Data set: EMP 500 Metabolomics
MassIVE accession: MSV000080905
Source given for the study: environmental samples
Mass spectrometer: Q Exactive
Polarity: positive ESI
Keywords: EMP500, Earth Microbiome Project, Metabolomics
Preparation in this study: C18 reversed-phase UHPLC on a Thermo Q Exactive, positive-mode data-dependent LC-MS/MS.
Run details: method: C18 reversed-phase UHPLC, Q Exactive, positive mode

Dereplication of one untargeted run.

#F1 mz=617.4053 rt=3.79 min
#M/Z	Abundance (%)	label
81.070	49	C6H9+
95.086	100	C7H11+
107.086	63	C8H11+
109.101	87	C8H13+
121.101	52	C9H13+
133.101	57	C10H13+
135.117	51	C10H15+
147.117	49	C11H15+
149.133	54	C11H17+
159.029	60	C6H7O5+
161.133	53	C12H17+
177.164	50	C13H21+
203.180	87	C15H23+
423.363	58	C30H47O+
Identity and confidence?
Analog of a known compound (CC(=O)OCC1(C)C(OC(C)=O)CCC2(C)CC3CCC4C(=CC(=O)C5C(C)(C)C(OC(C)=O)CCC45C)CC3(C)CC21); mass difference +18.0106, +H2O. That gives C36H57O8+. Suggests water added: a hydrated form, or a less dehydrated ion of the same compound. The formula is firmer than the structure.

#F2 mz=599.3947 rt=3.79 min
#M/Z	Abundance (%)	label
81.070	58	C6H9+
95.086	100	C7H11+
107.086	70	C8H11+
109.101	97	C8H13+
119.085	61	C9H11+
121.101	60	C9H13+
133.101	62	C10H13+
135.117	58	C10H15+
147.117	48	C11H15+
149.133	46	C11H17+
159.117	46	C12H15+
189.164	57	C14H21+
203.179	63	C15H23+
229.195	49	C17H25+
Identity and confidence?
Composition C36H55O7+; not identified further.

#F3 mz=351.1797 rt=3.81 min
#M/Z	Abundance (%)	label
81.070	13	C6H9+
93.070	15	C7H9+
95.086	10	C7H11+
107.086	11	C8H11+
109.101	10	C8H13+
133.101	10	C10H13+
147.117	11	C11H15+
197.081	100	C10H13O4+
225.110	15
235.097	22	C13H15O4+
259.205	14
315.158	10	C19H23O4+ loss of 2 H2O
333.170	18	C19H25O5+ loss of H2O
351.178	27	C19H27O6+ precursor
Which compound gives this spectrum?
Tentative composition C19H27O6+.

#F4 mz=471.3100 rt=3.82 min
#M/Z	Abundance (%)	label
73.029	10	C3H5O2+
81.070	16	C6H9+
93.070	13	C7H9+
95.086	15	C7H11+
99.044	9	C5H7O2+
107.085	14	C8H11+
109.101	19	C8H13+
119.086	9	C9H11+
121.101	12	C9H13+
125.096	9	C8H13O+
133.101	11	C10H13+
147.117	8	C11H15+
163.076	25	C10H11O2+
471.309	100	C27H44NaO5+ precursor
What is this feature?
Composition C27H44NaO5+; not identified further. Class: Steroids and steroid derivatives. This ion alone may not settle the call.

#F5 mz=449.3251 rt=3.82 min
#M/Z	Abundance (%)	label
97.101	29	C7H13+
107.086	16	C8H11+
109.101	14	C8H13+
125.096	15	C8H13O+
133.065	17	C9H9O+
143.107	16	C8H15O2+
157.101	13	C12H13+
159.117	13	C12H15+
213.164	15	C16H21+
245.138	13	C12H21O5+
253.195	19
271.205	16	C19H27O+
395.295	54	C27H39O2+ loss of 3 H2O
413.305	100	C27H41O3+ loss of 2 H2O
Which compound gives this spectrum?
Composition C27H45O5+; not identified further. Class: Steroids and steroid derivatives.

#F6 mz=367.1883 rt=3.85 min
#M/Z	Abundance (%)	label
134.984	3
152.995	21	C3H6O5P+
162.979	20	C4H4O5P+
180.990	100	C4H6O6P+
199.000	6	C4H8O7P+
237.052	11	C8H14O6P+
255.063	6	C8H16O7P+
293.210	3
What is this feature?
Ion C16H32O7P+, likely [M+H]+ of C16H31O7P; structure open. Class: Organic phosphonic acids and derivatives.
Ranked candidates for C16H31O7P [M+H]+: CCCCOC(=O)CC(C(=O)O)P(=O)(OCCCC)OCCCC (in silico) 0.07; CCCCOC(=O)CC(C(=O)OCCCC)P(=O)(OCC)OCC (in silico) 0.05; none of these 0.88

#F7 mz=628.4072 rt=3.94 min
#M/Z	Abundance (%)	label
81.070	10	C6H9+
95.086	12	C7H11+
107.086	10	C8H11+
121.101	8	C9H13+
135.117	9	C10H15+
141.018	12	C6H5O4+
161.132	9	C12H17+
175.148	9	C13H19+
189.164	9	C14H21+
203.179	10	C15H23+
215.180	14	C16H23+
243.211	9	C18H27+
399.326	100	C27H43O2+
400.329	13
Which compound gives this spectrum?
Ion C33H58NO10+, likely [M+NH4]+ of C33H54O10; structure open. Class: Steroids and steroid derivatives.

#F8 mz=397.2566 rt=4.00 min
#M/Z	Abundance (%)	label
67.055	7	C5H7+
81.070	9	C6H9+
93.070	8	C7H9+
95.086	10	C7H11+
99.044	7	C5H7O2+
99.080	6	C6H11O+
105.070	8	C8H9+
107.086	10	C8H11+
109.101	10	C8H13+
133.101	9	C10H13+
145.101	8	C11H13+
159.117	8	C12H15+
209.117	8	C12H17O3+
397.258	100	C22H37O6+ precursor
What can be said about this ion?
Tentative composition C22H37O6+. This ion alone may not settle the call.

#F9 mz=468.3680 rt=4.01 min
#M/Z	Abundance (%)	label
95.085	10	C7H11+
107.085	14	C8H11+
109.101	10	C8H13+
133.101	13	C10H13+
145.101	20	C11H13+
147.117	19	C11H15+
159.117	21	C12H15+
161.133	16	C12H17+
213.164	12	C16H21+
289.216	13
397.310	100	C27H41O2+ loss of H9NO3
398.314	13
415.321	100	C27H43O3+ loss of 2 H2O + NH3
416.324	13
What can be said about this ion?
C27H46O5, seen as [M+NH4]+. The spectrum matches trihydroxycholestanoic acid, O=C(O)C(C)CCCC(C)C1CCC2C3C(O)CC4CC(O)CCC4(C)C3CC(O)C12C (MSI level 2).

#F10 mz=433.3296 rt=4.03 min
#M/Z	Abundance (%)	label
89.060	13
95.086	13	C7H11+
105.070	13	C8H9+
107.086	15	C8H11+
109.101	13	C8H13+
133.101	14	C10H13+
145.101	17	C11H13+
147.117	18	C11H15+
159.117	19	C12H15+
161.133	20	C12H17+
213.164	16	C16H21+
397.310	100	C27H41O2+ loss of 2 H2O
398.314	16
415.321	26	C27H43O3+ loss of H2O
Identity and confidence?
C27H46O5, seen as [M+H-H2O]+. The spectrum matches trihydroxycholestanoic acid, CC(CCCC(C)C1CCC2C3C(O)CC4CC(O)CCC4(C)C3CC(O)C12C)C(=O)O (MSI level 2). No standard was run, so an isomer is possible.

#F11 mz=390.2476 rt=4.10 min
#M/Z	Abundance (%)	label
97.101	15	C7H13+
107.086	14	C8H11+
125.096	25	C8H13O+
149.023	31	C8H5O3+
153.091	21	C9H13O2+
161.096	48	C11H13O+
165.091	30	C10H13O2+
179.107	14	C11H15O2+
183.102	100	C10H15O3+
189.091	26	C12H13O2+
203.128	24	C10H19O4+
207.102	16	C12H15O3+
225.112	33
239.127	14
Best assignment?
Ion C19H36NO7+, likely [M+NH4]+ of C19H32O7; structure open.

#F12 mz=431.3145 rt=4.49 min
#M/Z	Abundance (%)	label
85.065	11
107.085	9	C8H11+
109.101	9	C8H13+
113.060	8
121.101	15	C9H13+
133.101	8	C10H13+
147.117	13	C11H15+
157.101	23	C12H13+
159.117	13	C12H15+
253.195	59	C19H25+
271.205	100	C19H27O+
272.208	9
355.263	8
413.305	24
Annotation?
Level 3: related to the [M+H]+ ion of diosgenin, CC1CCC2(OC1)OC1CC3C4CC=C5CC(O)CCC5(C)C4CCC3(C)C1C2C, with +O (+15.9949 Da). That gives C27H42O4 ([M+H]+). Most simply an extra oxygen (hydroxylated or oxidized form), position undetermined. The formula is firmer than the structure.

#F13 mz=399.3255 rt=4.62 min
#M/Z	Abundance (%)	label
81.070	36	C6H9+
95.085	45	C7H11+
107.085	28	C8H11+
109.101	29	C8H13+
121.101	28	C9H13+
133.101	22	C10H13+
135.117	36	C10H15+
147.117	32	C11H15+
149.132	23	C11H17+
161.132	37	C12H17+
175.148	27	C13H19+
189.164	25	C14H21+
215.180	36	C16H23+
399.326	100	C27H43O2+ precursor
Best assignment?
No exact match. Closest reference: ChenoDeoxyCholic acid, CC(CCC(=O)O)C1CCC2C3C(O)CC4CC(O)CCC4(C)C3CCC12C ([M+H-2H2O]+ 357.2788), shifted by +42.0470 (+C3H6). That gives C27H43O2+.

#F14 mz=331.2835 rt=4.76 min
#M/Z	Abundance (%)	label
57.070	69	C4H9+
67.054	38	C5H7+
69.070	82	C5H9+
71.086	71	C5H11+
81.070	100	C6H9+
83.086	89	C6H11+
95.085	89	C7H11+
97.101	84	C7H13+
109.101	60	C8H13+
111.117	42	C8H15+
123.117	37	C9H15+
149.060	72
245.226	52	C18H29+ loss of CH10O4
263.236	36	C18H31O+ loss of CH8O3
What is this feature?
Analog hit: Nephromopsic acid | CCCCCCCCCCCCCC1OC(=O)C(C)C1C(=O)O | [M+CH3OH+H]+ | delta -27.9949 | -CO. Formula C18H34O3, [M+CH3OH+H]+. The link is tentative.

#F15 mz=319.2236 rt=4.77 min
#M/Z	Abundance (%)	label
57.070	53	C4H9+
71.086	42	C5H11+
85.101	29	C6H13+
89.060	83
99.117	2
107.070	7	C4H11O3+
133.086	14
151.096	38
319.224	100	C18H32NaO3+ precursor
Annotation?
Composition C18H32NaO3+; not identified further. This ion alone may not settle the call.

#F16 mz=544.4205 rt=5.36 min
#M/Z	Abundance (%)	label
57.070	41	C4H9+
71.086	31	C5H11+
85.101	21	C6H13+
87.044	10	C4H7O2+
89.060	100
121.065	54	C8H9O+
133.086	61
165.091	35	C10H13O2+
177.112	15
209.116	13	C12H17O3+
289.252	13	C20H33O+
333.279	19
359.206	32	C18H31O7+
527.393	10	C30H55O7+ loss of NH3
Which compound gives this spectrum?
Composition C30H58NO7+; not identified further. Class: Benzene and substituted derivatives.
